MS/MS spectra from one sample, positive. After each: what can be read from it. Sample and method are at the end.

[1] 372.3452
372.343/10% = C22H46NO3+ precursor
310.308/9% = C20H40NO+ (loss of C2H6O2)
285.266/2%
284.265/20%
283.261/100% = C18H35O2+ (loss of C4H11NO)
Annotation: Ion formula C22H46NO3+; adduct and structure open. RT 490 s.

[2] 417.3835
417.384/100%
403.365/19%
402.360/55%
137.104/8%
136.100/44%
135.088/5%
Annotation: Ion formula C27H49N2O+; adduct and structure open. Class: Benzene and substituted derivatives. RT 549 s.

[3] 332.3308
332.329/78% = C23H42N+ precursor
242.275/3%
241.271/14%
240.267/100% = C16H34N+ (loss of C7H8)
92.057/5%
91.054/19% = C7H7+
Annotation: Benzyl-dimethyl-tetradecylammonium, CCCCCCCCCCCCCC[N+](C)(C)Cc1ccccc1 or a close isomer (C23H42N, [M]+). Class: Benzene and substituted derivatives. RT 493 s.
Candidates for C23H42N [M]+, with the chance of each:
Benzyl-dimethyl-tetradecylammonium, CCCCCCCCCCCCCC[N+](C)(C)Cc1ccccc1 97%
something else 3%

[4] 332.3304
332.329/79% = C23H42N+ precursor
282.308/1%
241.270/14%
240.267/100% = C16H34N+ (loss of C7H8)
136.111/1%
92.059/4%
91.055/17% = C7H7+
Annotation: Benzyl-dimethyl-tetradecylammonium, CCCCCCCCCCCCCC[N+](C)(C)Cc1ccccc1 or a close isomer (C23H42N, [M]+). Class: Benzene and substituted derivatives. RT 491 s.
Candidates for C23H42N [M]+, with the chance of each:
Benzyl-dimethyl-tetradecylammonium, CCCCCCCCCCCCCC[N+](C)(C)Cc1ccccc1 97%
something else 3%

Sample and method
Study organism: Homo sapiens
Acquired on: maXis
Preparation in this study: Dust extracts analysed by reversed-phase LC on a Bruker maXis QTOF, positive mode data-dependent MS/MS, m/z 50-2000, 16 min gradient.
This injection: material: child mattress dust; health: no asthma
Project: Mattress Dust
